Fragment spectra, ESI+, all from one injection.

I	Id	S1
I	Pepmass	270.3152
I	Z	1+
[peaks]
57.0705 / 83.2 C4H9+
71.0860 / 63.5 C5H11+
85.1016 / 39.2 C6H13+
182.1726 / 3.8
255.2110 / 3.6
270.3149 / 100.0 precursor
Result: The ion is C18H40N+. Likely class: Organonitrogen compounds. Estimated probability 1.00. Eluted at 329 s.

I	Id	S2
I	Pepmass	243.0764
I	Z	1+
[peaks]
61.8898 / 2.3
84.0144 / 2.3
112.0395 / 16.1 C5H6NO2+
120.0445 / 6.3 C7H6NO+
140.0341 / 28.8 C6H6NO3+
197.0709 / 11.3 C12H9N2O+ loss of CH2O2
223.1651 / 3.9
223.1871 / 2.4
225.0657 / 100.0 C13H9N2O2+ loss of H2O
243.0768 / 4.5 precursor
Result: C13H11N2O3+; most likely C13H10N2O3 as [M+H]+. No structure assigned. Likely class: Benzene and substituted derivatives. Estimated probability 0.98. Eluted at 335 s.
Chance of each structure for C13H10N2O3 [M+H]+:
  O=Cc1ccccc1NC(=O)c1ncccc1O (in silico) (11%)
  other (89%)

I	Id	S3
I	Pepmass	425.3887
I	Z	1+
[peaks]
105.0701 / 30.5 C8H9+
195.0166 / 5.7
408.3755 / 4.9
425.3882 / 100.0 precursor
Result: The ion is C29H49N2+. Estimated probability 0.94. Eluted at 338 s.
Chance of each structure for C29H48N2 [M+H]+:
  1-(3-benzylnonadecan-4-yl)imidazole, CCCCCCCCCCCCCCCC(C(CC)Cc1ccccc1)n1ccnc1 (14%)
  1-(3-benzyl-2-methyloctadecan-4-yl)imidazole, CCCCCCCCCCCCCCC(C(Cc1ccccc1)C(C)C)n1ccnc1 (3%)
  other (83%)

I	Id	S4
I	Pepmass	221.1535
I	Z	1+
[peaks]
57.0705 / 50.3 C4H9+
91.0579 / 70.0
109.1014 / 41.9 C8H13+
111.0806 / 100.0 C7H11O+
121.0649 / 69.6 C8H9O+
137.0961 / 50.5 C9H13O+ loss of C5H8O
153.0910 / 46.2 C9H13O2+ loss of C5H8
175.1478 / 49.6 C13H19+ loss of CH2O2
193.1586 / 65.0 C13H21O+ loss of CO
221.1534 / 48.4 precursor
Result: The ion is C14H21O2+. Estimated probability 1.00. Eluted at 344 s.

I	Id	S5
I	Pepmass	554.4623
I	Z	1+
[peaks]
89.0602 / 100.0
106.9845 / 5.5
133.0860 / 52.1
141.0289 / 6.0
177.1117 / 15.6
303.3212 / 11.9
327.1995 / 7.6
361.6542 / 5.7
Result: C29H64NO8+; most likely C29H60O8 as [M+NH4]+. No structure assigned. Estimated probability 0.96. Eluted at 347 s.
Chance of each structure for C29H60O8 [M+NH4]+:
  CCCCCCCCCCCCCCCOCCOCCOCCOCCOCCOCCOCCO (24%)
  CCCCCCCCCCCCCC(C)OCCOCCOCCOCCOCCOCCOCCO (in silico) (6%)
  other (70%)

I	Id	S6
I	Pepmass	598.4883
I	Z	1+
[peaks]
89.0602 / 100.0
133.0856 / 57.4
177.1117 / 19.6
214.1232 / 6.7 C14H16NO+
303.3363 / 14.0
371.2251 / 12.1
Result: C31H68NO9+; most likely C31H64O9 as [M+NH4]+. No structure assigned. Estimated probability 0.91. Eluted at 348 s.
Chance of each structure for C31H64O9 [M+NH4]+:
  CCCCCCCCCCCCCCCOCCOCCOCCOCCOCCOCCOCCOCCO (26%)
  CCCCCCCCCCCCCC(C)OCCOCCOCCOCCOCCOCCOCCOCCO (in silico) (5%)
  CC(C)CCCC(C)CCCC(C)CCOCCOCCOCCOCCOCCOCCOCCOCCO (4%)
  other (65%)

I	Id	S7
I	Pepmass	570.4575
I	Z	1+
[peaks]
67.9890 / 4.7
89.0601 / 100.0 C4H9O2+
111.9079 / 5.1
133.0858 / 55.3 C6H13O3+
177.1121 / 13.8 C8H17O4+
223.1942 / 10.0
329.7025 / 5.0
541.3339 / 5.4
Result: C29H64NO9+; most likely C29H60O9 as [M+NH4]+. No structure assigned. Likely class: Organooxygen compounds. Estimated probability 0.93. Eluted at 348 s.
Chance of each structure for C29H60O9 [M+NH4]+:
  CCCCCCCCCCCC(C)OCCOCCOCCOCCOCCOCCOCCOCCO (26%)
  CCCCCCCCCCCCCOCCOCCOCCOCCOCCOCCOCCOCCO (14%)
  CCCCCCCCCCC(CC)OCCOCCOCCOCCOCCOCCOCCOCCO (in silico) (4%)
  CCCCCCC(CCCCCC)OCCOCCOCCOCCOCCOCCOCCOCCO (in silico) (3%)
  other (53%)

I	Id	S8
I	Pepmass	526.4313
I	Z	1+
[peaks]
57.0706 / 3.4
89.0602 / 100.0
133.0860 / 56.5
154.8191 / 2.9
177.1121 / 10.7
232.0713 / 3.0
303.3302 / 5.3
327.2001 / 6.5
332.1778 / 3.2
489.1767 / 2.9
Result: C27H60NO8+; most likely C27H56O8 as [M+NH4]+. No structure assigned. Likely class: Organooxygen compounds. Estimated probability 0.96. Eluted at 348 s.
Chance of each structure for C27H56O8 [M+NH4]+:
  CCCCCCCCCCCCCOCCOCCOCCOCCOCCOCCOCCO (19%)
  CCCCCCCCCCCC(C)OCCOCCOCCOCCOCCOCCOCCO (in silico) (10%)
  other (71%)

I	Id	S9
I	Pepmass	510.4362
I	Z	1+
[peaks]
68.8876 / 3.8
71.0858 / 3.7
89.0601 / 100.0
95.1207 / 3.4
133.0858 / 52.6
177.1118 / 13.8
218.9386 / 26.2
283.1756 / 17.8 C12H27O7+
303.3279 / 8.1
Result: C27H60NO7+; most likely C27H56O7 as [M+NH4]+. No structure assigned. Estimated probability 0.92. Eluted at 349 s.
Chance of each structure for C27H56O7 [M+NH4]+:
  CCCCCCCCCCCCCCCOCCOCCOCCOCCOCCOCCO (36%)
  CCCCCCCCCCCCCC(C)OCCOCCOCCOCCOCCOCCO (in silico) (7%)
  other (57%)

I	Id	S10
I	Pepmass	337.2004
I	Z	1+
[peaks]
57.0705 / 17.9 C4H9+
79.0547 / 20.9 C6H7+
81.0704 / 28.8 C6H9+
85.0652 / 27.0 C5H9O+
109.0652 / 17.8 C7H9O+
111.0807 / 34.0 C7H11O+
127.0754 / 16.4 C7H11O2+
133.1012 / 25.5 C10H13+
149.0961 / 100.0 C10H13O+
153.0909 / 17.8 C9H13O2+
Result: C19H29O5+; most likely C19H28O5 as [M+H]+. No structure assigned. Estimated probability 0.93. Eluted at 350 s.

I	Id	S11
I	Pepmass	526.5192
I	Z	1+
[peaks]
57.0704 / 13.0 C4H9+
70.0655 / 8.4
71.0860 / 6.6 C5H11+
88.0761 / 26.0
102.0914 / 8.6
164.1868 / 5.5
223.1886 / 8.3
270.2785 / 74.7 C17H36NO+
283.2628 / 100.0 C18H35O2+
526.5187 / 50.8 precursor
Result: The ion is C33H68NO3+. Estimated probability 0.98. Eluted at 353 s.

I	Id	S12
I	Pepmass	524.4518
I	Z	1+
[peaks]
74.0971 / 17.7
89.0602 / 100.0
133.0860 / 52.0
177.1120 / 15.0
218.8781 / 40.6
230.8050 / 5.8
283.1752 / 24.1 C12H27O7+
Result: C28H62NO7+; most likely C28H58O7 as [M+NH4]+. No structure assigned. Estimated probability 0.90. Eluted at 356 s.
Chance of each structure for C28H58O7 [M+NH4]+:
  CCCCCCCCCCCCCCCCOCCOCCOCCOCCOCCOCCO (45%)
  CCCCCCCCCCCCCCC(C)OCCOCCOCCOCCOCCOCCO (in silico) (4%)
  other (51%)

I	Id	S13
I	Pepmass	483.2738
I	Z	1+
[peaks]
53.9121 / 4.6
133.1009 / 9.8 C10H13+
147.0804 / 100.0 C10H11O+
153.0910 / 15.0 C9H13O2+
Result: The ion is C29H39O6+. Estimated probability 0.97. Eluted at 360 s.

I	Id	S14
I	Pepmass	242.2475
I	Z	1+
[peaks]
55.0549 / 18.3 C4H7+
57.0706 / 20.0 C4H9+
69.0704 / 26.9 C5H9+
70.0656 / 18.1 C4H8N+
71.0861 / 12.9 C5H11+
83.0859 / 17.5 C6H11+
84.0812 / 23.2 C5H10N+
97.1014 / 9.8 C7H13+
222.2777 / 5.4
242.2475 / 100.0 precursor
Result: C15H32NO+; most likely C15H31NO as [M+H]+. No structure assigned. Estimated probability 0.93. Eluted at 362 s.

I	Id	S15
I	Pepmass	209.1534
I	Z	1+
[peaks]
67.0548 / 48.1 C5H7+
79.0548 / 19.6 C6H7+
81.0703 / 100.0 C6H9+
93.0703 / 33.9 C7H9+
95.0858 / 85.2 C7H11+
107.0857 / 38.3 C8H11+
131.0856 / 22.4 C10H11+ loss of C3H10O2
149.1325 / 18.2 C11H17+ loss of C2H4O2
173.1323 / 32.8 C13H17+ loss of 2 H2O
209.1535 / 42.1 precursor
Result: The ion is C13H21O2+. Estimated probability 1.00. Eluted at 363 s.

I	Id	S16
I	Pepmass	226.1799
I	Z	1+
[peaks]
67.0548 / 45.2
81.0704 / 100.0 C6H9+
83.0860 / 29.6 C6H11+
93.0703 / 39.3 C7H9+
95.0859 / 86.5 C7H11+
107.0858 / 55.4 C8H11+
121.1012 / 28.1 C9H13+
131.0856 / 38.8 C10H11+ loss of C3H13NO2
163.1480 / 28.7 C12H19+ loss of CH5NO2
173.1324 / 53.2 C13H17+ loss of 2 H2O + NH3
Result: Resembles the [M+H-H2O]+ spectrum of Brassylic acid (O=C(O)CCCCCCCCCCCC(=O)O, m/z 227.1642); the precursor differs by +HN -O. Ion formula C13H24NO2+. Treat the relationship as a lead only. Eluted at 364 s.

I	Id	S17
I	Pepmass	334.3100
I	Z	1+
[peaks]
67.0548 / 61.7 C5H7+
69.0705 / 22.2 C5H9+
81.0704 / 100.0 C6H9+
95.0859 / 93.5 C7H11+
107.0858 / 19.5 C8H11+
109.1014 / 66.0 C8H13+
121.1013 / 23.9 C9H13+
123.1170 / 33.7 C9H15+
135.1169 / 23.6 C10H15+
317.2837 / 47.8 C22H37O+ loss of NH3
Result: The ion is C22H40NO+. Likely class: Fatty Acyls. Estimated probability 1.00. Eluted at 365 s.

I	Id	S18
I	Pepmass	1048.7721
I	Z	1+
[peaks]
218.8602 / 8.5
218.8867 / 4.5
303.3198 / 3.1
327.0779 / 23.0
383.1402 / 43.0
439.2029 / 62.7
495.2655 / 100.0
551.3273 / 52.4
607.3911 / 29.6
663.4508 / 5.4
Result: No annotation. Eluted at 366 s.

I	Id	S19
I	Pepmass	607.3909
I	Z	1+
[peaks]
55.0281 / 3.7
57.0705 / 34.6 C4H9+
147.1163 / 2.4
223.1938 / 2.4
251.0474 / 4.4 C12H12O4P+
327.0777 / 67.7 C18H16O4P+
383.1400 / 64.4 C22H24O4P+
439.2030 / 71.0 C26H32O4P+
495.2653 / 100.0 C30H40O4P+
551.3269 / 13.5
Result: C38H56O4P+; most likely C38H55O4P as [M+H]+. No structure assigned. Likely class: Organic phosphoric acids and derivatives. Estimated probability 0.97. Eluted at 367 s.
Chance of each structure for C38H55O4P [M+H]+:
  CC(C)(C)c1ccc(OP(=O)(Oc2ccc(C(C)(C)C)cc2C(C)(C)C)Oc2ccc(C(C)(C)C)cc2C(C)(C)C)cc1 (in silico) (15%)
  (2-tert-butylphenyl) bis(2,4-ditert-butylphenyl) phosphate, CC(C)(C)c1ccc(OP(=O)(Oc2ccccc2C(C)(C)C)Oc2ccc(C(C)(C)C)cc2C(C)(C)C)c(C(C)(C)C)c1 (14%)
  other (71%)

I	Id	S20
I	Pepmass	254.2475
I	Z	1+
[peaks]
55.0549 / 7.7 C4H7+
56.0500 / 5.9 C3H6N+
57.0704 / 5.4 C4H9+
68.0501 / 7.2 C4H6N+
69.0704 / 12.5 C5H9+
72.0449 / 100.0 C3H6NO+
81.0703 / 5.9 C6H9+
82.0656 / 15.3 C5H8N+
83.0858 / 8.5 C6H11+
254.2477 / 43.2 precursor
Result: C16H32NO+; most likely C16H31NO as [M+H]+. No structure assigned. Estimated probability 0.94. Eluted at 368 s.
Chance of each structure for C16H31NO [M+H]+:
  CCCCCCCCCCCCCC=CC=NO (in silico) (21%)
  other (79%)

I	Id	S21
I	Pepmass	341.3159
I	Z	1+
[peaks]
57.0706 / 78.8 C4H9+
71.0245 / 25.9 C2H3N2O+
71.0861 / 52.5 C5H11+
85.0399 / 6.8 C3H5N2O+
85.1016 / 29.9 C6H13+
89.0350 / 100.0 C2H5N2O2+
103.0510 / 5.4 C3H7N2O2+
303.3342 / 28.0
341.3163 / 69.2 precursor
Result: C20H41N2O2+; most likely C20H40N2O2 as [M+H]+. No structure assigned. Estimated probability 0.95. Eluted at 370 s.

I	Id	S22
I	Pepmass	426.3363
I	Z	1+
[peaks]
130.0650 / 5.7 C9H8N+
133.1011 / 4.5 C10H13+
134.1044 / 2.3
158.0600 / 100.0 C10H8NO+
159.0679 / 28.8 C10H9NO+•
218.9862 / 7.4
426.3348 / 14.6 precursor
Result: The ion is C28H44NO2+. Estimated probability 0.98. Eluted at 371 s.

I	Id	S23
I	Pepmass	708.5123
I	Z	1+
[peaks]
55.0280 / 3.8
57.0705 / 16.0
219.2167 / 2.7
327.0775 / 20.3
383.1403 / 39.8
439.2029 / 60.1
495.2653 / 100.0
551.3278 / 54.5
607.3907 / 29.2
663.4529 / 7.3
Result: Unassigned. Eluted at 371 s.

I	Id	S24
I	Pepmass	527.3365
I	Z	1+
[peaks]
57.0704 / 4.8 C4H9+
91.0546 / 21.4 C7H7+
105.0700 / 16.0 C8H9+
121.1627 / 4.5
133.1012 / 100.0 C10H13+
147.0805 / 6.8 C10H11O+
223.1832 / 8.9
355.9139 / 4.0
Result: C32H47O6+; most likely C32H46O6 as [M+H]+. No structure assigned. Estimated probability 0.77. Eluted at 372 s.

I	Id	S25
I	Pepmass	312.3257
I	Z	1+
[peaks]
57.0706 / 9.2 C4H9+
60.0450 / 11.6 C2H6NO+
71.0859 / 4.6 C5H11+
74.0603 / 2.2 C3H8NO+
88.0759 / 4.5 C4H10NO+
102.0915 / 2.3 C5H12NO+
223.1935 / 1.9
256.2635 / 15.1 C16H34NO+ loss of C4H8
270.2790 / 3.9 C17H36NO+ loss of C3H6
312.3257 / 100.0 precursor
Result: C20H42NO+; most likely C20H41NO as [M+H]+. No structure assigned. Estimated probability 0.94. Eluted at 373 s.

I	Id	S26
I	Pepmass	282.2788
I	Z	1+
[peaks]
55.0549 / 13.2 C4H7+
57.0705 / 12.4 C4H9+
67.0549 / 13.0 C5H7+
69.0705 / 27.0 C5H9+
81.0704 / 21.4 C6H9+
83.0860 / 18.5 C6H11+
95.0859 / 22.7 C7H11+
97.1015 / 15.2 C7H13+
109.1014 / 12.2 C8H13+
282.2786 / 100.0 precursor
Result: The ion is C18H36NO+. May be an in-source fragment. Estimated probability 1.00. Eluted at 374 s.

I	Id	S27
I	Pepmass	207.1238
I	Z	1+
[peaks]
66.0344 / 6.3 C4H4N+
83.0608 / 41.4 C4H7N2+
84.0447 / 15.1 C4H6NO+
115.9638 / 10.3
123.8491 / 6.2
124.0872 / 35.1 C6H10N3+ loss of C4H5NO
148.0868 / 46.4 C8H10N3+ loss of C2H5NO
165.1135 / 100.0 C8H13N4+ loss of C2H2O
166.0974 / 37.8 C8H12N3O+ loss of C2H3N
207.1226 / 39.9 precursor
Result: The ion is C10H15N4O+. Estimated probability 0.95. Eluted at 376 s.

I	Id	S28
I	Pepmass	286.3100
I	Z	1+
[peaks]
57.0705 / 100.0 C4H9+
71.0861 / 61.8 C5H11+
81.0475 / 5.4
85.1016 / 38.0 C6H13+
204.2431 / 6.6
219.2574 / 19.9
225.8884 / 6.1
239.9237 / 5.5
286.3100 / 63.9 precursor
Result: The ion is C18H40NO+. Estimated probability 1.00. Eluted at 377 s.

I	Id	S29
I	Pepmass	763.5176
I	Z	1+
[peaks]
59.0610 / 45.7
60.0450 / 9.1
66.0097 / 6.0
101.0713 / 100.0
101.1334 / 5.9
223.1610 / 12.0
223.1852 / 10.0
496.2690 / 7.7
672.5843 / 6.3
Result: Unknown. Eluted at 377 s.

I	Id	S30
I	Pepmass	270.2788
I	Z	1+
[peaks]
55.0549 / 18.7 C4H7+
57.0705 / 16.5 C4H9+
69.0704 / 21.8 C5H9+
70.0657 / 22.8 C4H8N+
71.0861 / 8.8 C5H11+
83.0860 / 17.5 C6H11+
84.0812 / 22.8 C5H10N+
97.1015 / 9.9 C7H13+
252.2683 / 5.7 C17H34N+ loss of H2O
270.2787 / 100.0 precursor
Result: The ion is C17H36NO+. Estimated probability 1.00. Eluted at 378 s.

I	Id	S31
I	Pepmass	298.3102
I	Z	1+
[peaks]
57.0705 / 28.4 C4H9+
69.0705 / 1.2 C5H9+
71.0861 / 17.2 C5H11+
83.0860 / 0.7
85.1016 / 9.9 C6H13+
88.0762 / 0.6
97.1016 / 0.7
298.3101 / 100.0 precursor
Result: The ion is C19H40NO+. Estimated probability 1.00. Eluted at 380 s.

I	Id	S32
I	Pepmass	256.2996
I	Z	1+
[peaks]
55.0548 / 7.7 C4H7+
57.0705 / 28.5 C4H9+
69.0703 / 9.1 C5H9+
70.0655 / 5.2
71.0861 / 28.1 C5H11+
83.0862 / 4.6 C6H11+
84.0811 / 7.5
144.1750 / 20.7 C9H22N+
223.1805 / 4.2
256.2991 / 100.0 precursor
Result: The ion is C17H38N+. Likely class: Organonitrogen compounds. Estimated probability 1.00. Eluted at 381 s.

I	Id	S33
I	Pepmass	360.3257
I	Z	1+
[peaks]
57.0705 / 27.2 C4H9+
71.0861 / 14.4 C5H11+
85.1015 / 7.8 C6H13+
91.0546 / 2.7
122.0600 / 10.4 C7H8NO+
133.1012 / 4.3 C10H13+
146.0962 / 13.6 C10H12N+
164.1069 / 80.5 C10H14NO+
218.8340 / 5.6
360.3253 / 100.0 precursor
Result: The ion is C24H42NO+. Estimated probability 0.99. Eluted at 381 s.

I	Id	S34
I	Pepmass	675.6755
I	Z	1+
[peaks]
57.0705 / 57.3 C4H9+
69.0704 / 78.9 C5H9+
71.0861 / 38.5 C5H11+
81.0703 / 44.9 C6H9+
83.0860 / 85.0 C6H11+
95.0859 / 49.2 C7H11+
97.1015 / 72.9 C7H13+
303.3044 / 34.9 C22H39+
321.3148 / 44.0 C22H41O+
338.3414 / 100.0 C22H44NO+
Result: The ion is C44H87N2O2+. Likely class: Fatty Acyls. Estimated probability 0.99. Eluted at 383 s.

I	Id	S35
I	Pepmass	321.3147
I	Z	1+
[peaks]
55.0548 / 41.2 C4H7+
57.0705 / 38.5 C4H9+
67.0548 / 37.8 C5H7+
69.0704 / 100.0 C5H9+
81.0704 / 63.6 C6H9+
83.0860 / 83.7 C6H11+
95.0858 / 66.9 C7H11+
97.1015 / 71.6 C7H13+
109.1014 / 41.8 C8H13+
321.3145 / 47.8 precursor
Result: The ion is C22H41O+. Likely class: Fatty Acyls. May be an in-source fragment. Estimated probability 1.00. Eluted at 384 s.

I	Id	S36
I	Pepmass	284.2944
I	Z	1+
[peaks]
55.0549 / 17.7 C4H7+
57.0705 / 15.4 C4H9+
69.0705 / 24.0 C5H9+
70.0657 / 24.3 C4H8N+
71.0861 / 9.1 C5H11+
83.0860 / 18.2 C6H11+
84.0812 / 24.1 C5H10N+
97.1015 / 10.5 C7H13+
266.2840 / 6.3 C18H36N+ loss of H2O
284.2944 / 100.0 precursor
Result: C18H38NO+; most likely C18H37NO as [M+H]+. No structure assigned. Estimated probability 0.90. Eluted at 385 s.
Chance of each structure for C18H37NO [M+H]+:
  N-octadecylidenehydroxylamine, CCCCCCCCCCCCCCCCCC=NO (18%)
  other (82%)

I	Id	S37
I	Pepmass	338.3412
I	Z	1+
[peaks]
55.0549 / 36.9 C4H7+
57.0705 / 77.5 C4H9+
69.0705 / 100.0 C5H9+
71.0861 / 52.2 C5H11+
81.0704 / 49.8 C6H9+
83.0860 / 97.9 C6H11+
95.0859 / 50.7 C7H11+
97.1015 / 85.1 C7H13+
135.1168 / 34.7 C10H15+
338.3414 / 36.6 precursor
Result: The ion is C22H44NO+. Likely class: Fatty Acyls. May be an in-source fragment. Estimated probability 1.00. Eluted at 385 s.

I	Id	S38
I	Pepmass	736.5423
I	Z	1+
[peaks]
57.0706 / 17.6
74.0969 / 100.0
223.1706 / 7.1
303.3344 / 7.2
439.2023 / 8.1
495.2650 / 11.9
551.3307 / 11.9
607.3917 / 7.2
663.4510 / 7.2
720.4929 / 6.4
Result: Unassigned. Eluted at 401 s.

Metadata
Acquired on: Q Exactive HF
Run type: medium control
Study: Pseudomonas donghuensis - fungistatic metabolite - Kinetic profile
Tags: Natural compounds, rhizobacteria, Membrane protein
Accession: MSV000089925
